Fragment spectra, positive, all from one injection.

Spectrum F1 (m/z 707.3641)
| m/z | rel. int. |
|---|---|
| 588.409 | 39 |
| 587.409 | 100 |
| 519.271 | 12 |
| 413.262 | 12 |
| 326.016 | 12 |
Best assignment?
Unassigned. Observed at 743 s.

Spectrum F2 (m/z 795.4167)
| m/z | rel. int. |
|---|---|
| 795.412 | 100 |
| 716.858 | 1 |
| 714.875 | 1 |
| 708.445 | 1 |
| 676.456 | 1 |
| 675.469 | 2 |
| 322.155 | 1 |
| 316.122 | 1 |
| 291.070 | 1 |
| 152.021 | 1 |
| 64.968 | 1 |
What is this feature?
Unknown. Observed at 750 s.

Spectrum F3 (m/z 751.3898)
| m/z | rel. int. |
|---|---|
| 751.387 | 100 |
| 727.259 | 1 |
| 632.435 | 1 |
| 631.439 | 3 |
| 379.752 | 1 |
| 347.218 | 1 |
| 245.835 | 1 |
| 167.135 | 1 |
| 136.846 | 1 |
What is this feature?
Not annotated. Observed at 752 s.

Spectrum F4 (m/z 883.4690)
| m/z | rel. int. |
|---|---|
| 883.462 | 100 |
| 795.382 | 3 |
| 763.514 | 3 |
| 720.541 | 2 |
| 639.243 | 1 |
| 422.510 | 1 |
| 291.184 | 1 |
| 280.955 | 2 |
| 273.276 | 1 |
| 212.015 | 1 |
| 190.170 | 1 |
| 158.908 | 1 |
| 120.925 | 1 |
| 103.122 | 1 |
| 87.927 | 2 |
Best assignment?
No confident match or formula. Observed at 761 s.

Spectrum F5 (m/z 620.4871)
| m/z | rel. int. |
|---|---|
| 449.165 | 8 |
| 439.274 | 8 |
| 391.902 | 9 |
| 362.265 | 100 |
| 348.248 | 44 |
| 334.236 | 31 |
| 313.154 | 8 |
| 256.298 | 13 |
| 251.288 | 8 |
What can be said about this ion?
Unassigned. Observed at 770 s.

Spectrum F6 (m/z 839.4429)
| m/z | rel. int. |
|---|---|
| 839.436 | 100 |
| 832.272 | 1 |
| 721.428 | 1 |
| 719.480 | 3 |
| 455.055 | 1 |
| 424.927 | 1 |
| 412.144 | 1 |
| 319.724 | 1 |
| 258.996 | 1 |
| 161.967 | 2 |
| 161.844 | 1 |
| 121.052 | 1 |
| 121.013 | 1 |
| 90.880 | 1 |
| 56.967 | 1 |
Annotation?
Not annotated. Observed at 780 s.

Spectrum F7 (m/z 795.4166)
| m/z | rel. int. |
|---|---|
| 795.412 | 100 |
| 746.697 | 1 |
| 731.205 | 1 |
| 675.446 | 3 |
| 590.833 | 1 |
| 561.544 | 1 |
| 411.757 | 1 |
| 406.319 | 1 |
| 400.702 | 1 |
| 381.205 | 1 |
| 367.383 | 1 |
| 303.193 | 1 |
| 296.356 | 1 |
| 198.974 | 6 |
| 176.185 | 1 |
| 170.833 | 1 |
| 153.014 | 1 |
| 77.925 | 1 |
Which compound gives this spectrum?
No annotation. Observed at 790 s.

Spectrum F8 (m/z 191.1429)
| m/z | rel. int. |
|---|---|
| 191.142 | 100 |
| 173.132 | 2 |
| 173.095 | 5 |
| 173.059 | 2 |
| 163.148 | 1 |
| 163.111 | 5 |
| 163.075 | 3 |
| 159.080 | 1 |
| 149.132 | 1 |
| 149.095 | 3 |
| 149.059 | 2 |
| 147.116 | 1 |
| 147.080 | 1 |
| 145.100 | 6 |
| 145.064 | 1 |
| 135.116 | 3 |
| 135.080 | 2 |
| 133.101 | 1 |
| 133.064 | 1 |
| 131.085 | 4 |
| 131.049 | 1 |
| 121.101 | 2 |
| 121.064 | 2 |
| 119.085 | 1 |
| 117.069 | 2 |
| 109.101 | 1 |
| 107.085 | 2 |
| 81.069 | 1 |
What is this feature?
Ion formula C13H19O+; adduct and structure open. Observed at 901 s.
Assigned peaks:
81.069 = C6H9+
107.085 = C8H11+ (loss of C5H8O)
109.101 = C8H13+ (loss of C5H6O)
117.069 = C9H9+ (loss of C4H10O)
119.085 = C9H11+ (loss of C4H8O)
121.064 = C8H9O+ (loss of C5H10)
121.101 = C9H13+ (loss of C4H6O)
131.085 = C10H11+ (loss of C3H8O)
133.064 = C9H9O+ (loss of C4H10)
133.101 = C10H13+ (loss of C3H6O)
135.080 = C9H11O+ (loss of C4H8)
135.116 = C10H15+ (loss of C3H4O)
145.100 = C11H13+ (loss of C2H6O)
147.080 = C10H11O+ (loss of C3H8)
147.116 = C11H15+ (loss of C2H4O)
149.095 = C10H13O+ (loss of C3H6)
149.132 = C11H17+ (loss of C2H2O)
163.111 = C11H15O+ (loss of C2H4)
163.148 = C12H19+ (loss of CO)
173.132 = C13H17+ (loss of H2O)
191.142 = C13H19O+ precursor

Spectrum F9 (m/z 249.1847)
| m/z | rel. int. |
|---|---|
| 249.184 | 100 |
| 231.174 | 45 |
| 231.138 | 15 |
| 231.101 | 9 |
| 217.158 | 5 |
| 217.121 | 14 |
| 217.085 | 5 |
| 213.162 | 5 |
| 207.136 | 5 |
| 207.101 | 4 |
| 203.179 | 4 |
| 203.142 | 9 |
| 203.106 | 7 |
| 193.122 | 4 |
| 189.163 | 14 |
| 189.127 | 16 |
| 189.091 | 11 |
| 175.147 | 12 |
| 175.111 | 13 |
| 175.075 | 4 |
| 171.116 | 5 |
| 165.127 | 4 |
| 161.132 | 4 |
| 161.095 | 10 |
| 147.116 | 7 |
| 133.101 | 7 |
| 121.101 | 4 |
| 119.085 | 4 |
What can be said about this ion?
Ion formula C16H25O2+; adduct and structure open. Observed at 902 s.
Assigned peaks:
119.085 = C9H11+
121.101 = C9H13+
133.101 = C10H13+
147.116 = C11H15+
161.095 = C11H13O+ (loss of C5H12O)
161.132 = C12H17+ (loss of C4H8O2)
165.127 = C11H17O+ (loss of C5H8O)
171.116 = C13H15+ (loss of C3H10O2)
175.111 = C12H15O+ (loss of C4H10O)
175.147 = C13H19+ (loss of C3H6O2)
189.127 = C13H17O+ (loss of C3H8O)
189.163 = C14H21+ (loss of C2H4O2)
193.122 = C12H17O2+ (loss of C4H8)
203.142 = C14H19O+ (loss of C2H6O)
203.179 = C15H23+ (loss of CH2O2)
213.162 = C16H21+ (loss of 2 H2O)
217.158 = C15H21O+ (loss of CH4O)
231.174 = C16H23O+ (loss of H2O)
249.184 = C16H25O2+ precursor

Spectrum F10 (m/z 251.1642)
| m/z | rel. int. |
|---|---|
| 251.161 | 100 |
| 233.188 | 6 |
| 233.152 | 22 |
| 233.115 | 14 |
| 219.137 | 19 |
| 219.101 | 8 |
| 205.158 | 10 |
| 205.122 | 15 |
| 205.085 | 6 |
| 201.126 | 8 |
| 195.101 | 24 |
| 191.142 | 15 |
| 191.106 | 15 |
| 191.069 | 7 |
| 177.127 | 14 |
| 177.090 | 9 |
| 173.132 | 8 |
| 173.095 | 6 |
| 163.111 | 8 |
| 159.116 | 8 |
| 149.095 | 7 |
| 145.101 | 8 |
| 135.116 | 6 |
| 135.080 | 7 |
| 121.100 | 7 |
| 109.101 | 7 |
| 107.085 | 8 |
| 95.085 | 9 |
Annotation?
Unknown. Observed at 912 s.

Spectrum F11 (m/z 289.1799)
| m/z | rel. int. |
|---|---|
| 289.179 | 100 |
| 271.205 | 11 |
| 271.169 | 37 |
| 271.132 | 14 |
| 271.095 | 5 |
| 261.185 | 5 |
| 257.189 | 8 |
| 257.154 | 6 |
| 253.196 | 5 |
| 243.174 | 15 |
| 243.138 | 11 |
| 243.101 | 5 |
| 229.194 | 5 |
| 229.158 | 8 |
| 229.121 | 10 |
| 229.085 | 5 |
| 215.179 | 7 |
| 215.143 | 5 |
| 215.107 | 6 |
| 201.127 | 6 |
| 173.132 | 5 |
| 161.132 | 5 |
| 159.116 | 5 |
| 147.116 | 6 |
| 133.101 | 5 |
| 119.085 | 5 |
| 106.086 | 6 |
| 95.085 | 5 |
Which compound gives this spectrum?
Ion formula C18H25O3+; adduct and structure open. Observed at 945 s.
Assigned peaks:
95.085 = C7H11+
119.085 = C9H11+
133.101 = C10H13+
147.116 = C11H15+
159.116 = C12H15+
161.132 = C12H17+
173.132 = C13H17+
201.127 = C14H17O+ (loss of C4H8O2)
215.107 = C14H15O2+ (loss of C4H10O)
215.143 = C15H19O+ (loss of C3H6O2)
215.179 = C16H23+ (loss of C2H2O3)
229.121 = C15H17O2+ (loss of C3H8O)
229.158 = C16H21O+ (loss of C2H4O2)
243.138 = C16H19O2+ (loss of C2H6O)
243.174 = C17H23O+ (loss of CH2O2)
257.154 = C17H21O2+ (loss of CH4O)
261.185 = C17H25O2+ (loss of CO)
271.169 = C18H23O2+ (loss of H2O)
289.179 = C18H25O3+ precursor

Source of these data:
Source given for the study: environmental samples
MS platform: LTQ Orbitrap Elite
Extract: PPL solid-phase extraction
Setting: river water (Tijuana River)
Material: seawater or river water
Latitude and longitude as deposited: 32.55 N, 117.08 W
Site: Tijuana River
Method: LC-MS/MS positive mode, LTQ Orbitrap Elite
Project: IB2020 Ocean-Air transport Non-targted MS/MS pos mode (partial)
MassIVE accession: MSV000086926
